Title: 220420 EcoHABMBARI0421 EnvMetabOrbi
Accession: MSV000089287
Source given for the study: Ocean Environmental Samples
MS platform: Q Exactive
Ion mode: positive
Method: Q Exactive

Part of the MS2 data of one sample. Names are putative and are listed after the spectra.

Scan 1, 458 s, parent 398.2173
363.1795: 100 C20H27O6+
381.1946: 77
321.1692: 71 C18H25O5+
349.1643: 65 C19H25O6+
317.1745: 64 C19H25O4+
335.1851: 57 C19H27O5+
345.1694: 55 C20H25O5+
303.1591: 54 C18H23O4+
381.1474: 46
331.1536: 45 C19H23O5+
285.1485: 42 C18H21O3+
335.1481: 40
109.0650: 39 C7H9O+
95.0854: 39 C7H11+
Scan 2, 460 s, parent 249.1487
249.1486: 100 precursor
231.1379: 54 C15H19O2+
189.1275: 45 C13H17O+
189.0910: 36 C12H13O2+
151.0754: 30 C9H11O2+
231.1023: 28
137.0598: 25 C8H9O2+
203.1433: 24 C14H19O+
121.0284: 22 C7H5O2+
107.0856: 22 C8H11+
133.1013: 19 C10H13+
119.0854: 18 C9H11+
147.0806: 18 C10H11O+
175.0754: 18 C11H11O2+
Scan 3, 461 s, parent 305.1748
305.1750: 100 precursor
287.1644: 26 C18H23O3+
245.1541: 21 C16H21O2+
163.0755: 20 C10H11O2+
205.1225: 19 C13H17O2+
109.0649: 11 C7H9O+
135.0805: 11 C9H11O+
107.0855: 10 C8H11+
245.1173: 10 C15H17O3+
269.1537: 10 C18H21O2+
185.0960: 10 C13H13O+
121.1014: 9 C9H13+
151.0759: 9 C9H11O2+
161.0964: 9 C11H13O+
Scan 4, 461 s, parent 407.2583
407.2582: 100 precursor
145.1013: 21 C11H13+
95.0492: 16 C6H7O+
105.0700: 15 C8H9+
157.1014: 15 C12H13+
171.1169: 14 C13H15+
119.0857: 12 C9H11+
143.0857: 12 C11H11+
93.0699: 12 C7H9+
203.1433: 11 C14H19O+
159.1170: 11 C12H15+
165.0912: 11 C10H13O2+
199.1119: 11 C14H15O+
107.0856: 11 C8H11+
Scan 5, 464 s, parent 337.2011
337.2010: 100 precursor
235.1330: 91 C14H19O3+
151.0754: 32 C9H11O2+
97.0285: 25 C5H5O2+
207.1380: 16 C13H19O2+
189.1274: 10 C13H17O+
305.1746: 9 C18H25O4+
175.1118: 5 C12H15O+
129.0546: 4 C6H9O3+
217.1225: 4 C14H17O2+
Scan 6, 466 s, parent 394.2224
359.1855: 100 C21H27O5+
377.1965: 81 C21H29O6+
377.1587: 61
331.1908: 54 C20H27O4+
331.1541: 46 C19H23O5+
313.1796: 45 C20H25O3+
341.1749: 42 C21H25O4+
359.1479: 42
345.1704: 34 C20H25O5+
299.1642: 33 C19H23O3+
299.1273: 31 C18H19O4+
107.0856: 27 C8H11+
295.1699: 26 C20H23O2+
285.1849: 26 C19H25O2+
Scan 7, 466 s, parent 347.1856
347.1853: 100 precursor
329.1748: 68 C20H25O4+
297.1229: 36
311.1645: 30 C20H23O3+
119.0857: 27 C9H11+
107.0856: 27 C8H11+
283.1692: 27 C19H23O2+
193.0859: 25 C11H13O3+
301.1798: 24 C19H25O3+
157.1014: 23 C12H13+
135.0806: 23 C9H11O+
151.0757: 22 C9H11O2+
93.0700: 22 C7H9+
287.1644: 21 C18H23O3+
Scan 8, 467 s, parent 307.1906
307.1898: 100 precursor
289.1795: 46 C18H25O3+
99.0442: 44 C5H7O2+
109.0649: 36 C7H9O+
109.1013: 27 C8H13+
151.0754: 23 C9H11O2+
95.0856: 16 C7H11+
153.0911: 16 C9H13O2+
249.1488: 13 C15H21O3+
233.1174: 12 C14H17O3+
135.0805: 12 C9H11O+
231.1382: 11 C15H19O2+
271.1687: 11 C18H23O2+
251.1277: 11 C14H19O4+
Scan 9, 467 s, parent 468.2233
383.1483: 100 C22H23O6+
401.1572: 98
419.1680: 91
203.0706: 84 C12H11O3+
93.0699: 50 C7H9+
111.0443: 49 C6H7O2+
433.1783: 49
273.1122: 47 C16H17O4+
365.1382: 44 C22H21O5+
195.1020: 44 C11H15O3+
163.0754: 35 C10H11O2+
149.0963: 34 C10H13O+
207.0653: 33 C11H11O4+
337.1438: 33 C21H21O4+
Scan 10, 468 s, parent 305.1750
305.1749: 100 precursor
287.1644: 37 C18H23O3+
287.1282: 24
259.1695: 17 C17H23O2+
245.1540: 17 C16H21O2+
119.0856: 16 C9H11+
109.0648: 15 C7H9O+
227.1428: 15 C16H19O+
269.1537: 14 C18H21O2+
159.1170: 14 C12H15+
107.0855: 14 C8H11+
81.0701: 13 C6H9+
151.0753: 13 C9H11O2+
161.0962: 13 C11H13O+
Scan 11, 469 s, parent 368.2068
333.1696: 100 C19H25O5+
351.1805: 87 C19H27O6+
305.1749: 71 C18H25O4+
287.1645: 50 C18H23O3+
315.1593: 43 C19H23O4+
319.1540: 37 C18H23O5+
273.1485: 35 C17H21O3+
351.1426: 35
259.1693: 30 C17H23O2+
333.2063: 30
315.1960: 26
159.1171: 25 C12H15+
245.1541: 25 C16H21O2+
301.1434: 23 C18H21O4+
Scan 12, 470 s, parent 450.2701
227.1280: 100 C12H19O4+
415.2329: 65 C21H35O8+
245.1385: 43 C12H21O5+
125.0962: 41 C8H13O+
189.1122: 35 C9H17O4+
97.1013: 29 C7H13+
397.2226: 21 C21H33O7+
171.1017: 18 C9H15O3+
107.0856: 8 C8H11+
83.0857: 6 C6H11+
153.0911: 5 C9H13O2+
135.0805: 4 C9H11O+
Scan 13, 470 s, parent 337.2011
337.2011: 100 precursor
235.1330: 88 C14H19O3+
151.0755: 32 C9H11O2+
97.0285: 25 C5H5O2+
207.1381: 15 C13H19O2+
189.1274: 10 C13H17O+
305.1747: 9 C18H25O4+
175.1118: 5 C12H15O+
217.1226: 4 C14H17O2+
129.0547: 4 C6H9O3+
Scan 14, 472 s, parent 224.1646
224.1646: 100 precursor
206.1541: 61 C13H20NO+
164.1070: 18 C10H14NO+
126.0995: 8
182.1259: 7
108.0889: 7
125.0962: 6 C8H13O+
107.0855: 5 C8H11+
178.1225: 4 C11H16NO+
152.1072: 3 C9H14NO+
163.0994: 3
150.0915: 3 C9H12NO+
Scan 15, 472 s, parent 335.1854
335.1852: 100 precursor
233.1175: 98 C14H17O3+
97.0286: 58 C5H5O2+
303.1594: 36 C18H23O4+
317.1750: 27 C19H25O4+
205.1223: 27 C13H17O2+
149.0600: 21 C9H9O2+
243.1383: 20 C16H19O2+
238.2167: 20
258.0979: 17
107.0856: 16 C8H11+
121.0648: 15 C8H9O+
219.1017: 15 C13H15O3+
157.1015: 14 C12H13+
Scan 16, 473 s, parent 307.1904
307.1904: 100 precursor
99.0441: 94 C5H7O2+
251.1280: 23 C14H19O4+
289.1799: 21 C18H25O3+
233.1174: 13 C14H17O3+
191.1430: 7 C13H19O+
161.0962: 7 C11H13O+
109.0648: 6 C7H9O+
209.1539: 5 C13H21O2+
213.1276: 5 C15H17O+
153.0912: 5 C9H13O2+
171.1170: 4 C13H15+
81.0701: 4 C6H9+
Scan 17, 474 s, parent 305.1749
305.1745: 100 precursor
151.0756: 33 C9H11O2+
287.1633: 19
149.0599: 17 C9H9O2+
231.1378: 15 C15H19O2+
175.0756: 14 C11H11O2+
231.1022: 13 C14H15O3+
121.0649: 13 C8H9O+
189.1275: 11 C13H17O+
247.1331: 11 C15H19O3+
207.1380: 11 C13H19O2+
93.0699: 10 C7H9+
245.1538: 9 C16H21O2+
189.0912: 9 C12H13O2+
Scan 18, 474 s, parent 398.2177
99.0806: 100 C6H11O+
381.1920: 97 C20H29O7+
173.0814: 93 C8H13O4+
235.0737: 83
363.1804: 72 C20H27O6+
81.0702: 52 C6H9+
349.1648: 45 C19H25O6+
335.1855: 42 C19H27O5+
303.1598: 34 C18H23O4+
317.1750: 33 C19H25O4+
321.1699: 33 C18H25O5+
345.1690: 32 C20H25O5+
85.0650: 31 C5H9O+
331.1544: 31 C19H23O5+
Scan 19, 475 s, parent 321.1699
321.1691: 100 precursor
303.1590: 57 C18H23O4+
151.0756: 33 C9H11O2+
257.1537: 32 C17H21O2+
261.1484: 30 C16H21O3+
285.1485: 28 C18H21O3+
275.1640: 28 C17H23O3+
243.1381: 26 C16H19O2+
193.1222: 25 C12H17O2+
107.0856: 25 C8H11+
91.0543: 22 C7H7+
119.0856: 20 C9H11+
215.1434: 19 C15H19O+
109.1012: 19 C8H13+
Scan 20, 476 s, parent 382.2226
347.1855: 100 C20H27O5+
365.1965: 57 C20H29O6+
301.1795: 27 C19H25O3+
273.1848: 21 C18H25O2+
319.1899: 20 C19H27O4+
291.1956: 18 C18H27O3+
283.1694: 9 C19H23O2+
195.1379: 9 C12H19O2+
147.1168: 9 C11H15+
217.1226: 8 C14H17O2+
139.0754: 7 C8H11O2+
255.1745: 7 C18H23O+
125.0580: 7
329.1746: 6 C20H25O4+

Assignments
1 (398.2173): C20H32NO7+; most likely C20H28O7 as [M+NH4]+. No structure assigned.
2 (249.1487): The ion is C15H21O3+. Estimated probability 1.00.
3 (305.1748): The ion is C18H25O4+. Estimated probability 1.00.
4 (407.2583): Ion formula probably C27H35O3+.
5 (337.2011): C19H29O5+; most likely C19H28O5 as [M+H]+. No structure assigned. Estimated probability 0.83.
6 (394.2224): C21H32NO6+; most likely C21H28O6 as [M+NH4]+. No structure assigned.
7 (347.1856): The ion is C20H27O5+.
8 (307.1906): The ion is C18H27O4+. Estimated probability 1.00.
9 (468.2233): C23H34NO9+; most likely C23H30O9 as [M+NH4]+. No structure assigned. Estimated probability 0.94.
10 (305.1750): The ion is C18H25O4+.
11 (368.2068): C19H30NO6+; most likely C19H26O6 as [M+NH4]+. No structure assigned. Estimated probability 0.97.
12 (450.2701): Ion formula probably C21H40NO9+.
13 (337.2011): C19H29O5+; most likely C19H28O5 as [M+H]+. No structure assigned. Estimated probability 0.83.
14 (224.1646): The ion is C13H22NO2+.
15 (335.1854): The ion is C19H27O5+. Estimated probability 1.00.
16 (307.1904): The ion is C18H27O4+. Estimated probability 0.99.
17 (305.1749): The ion is C18H25O4+. Estimated probability 1.00.
18 (398.2177): C20H32NO7+; most likely C20H28O7 as [M+NH4]+. No structure assigned. Estimated probability 0.96.
19 (321.1699): The ion is C18H25O5+.
20 (382.2226): C20H32NO6+; most likely C20H28O6 as [M+NH4]+. No structure assigned. Estimated probability 0.99.
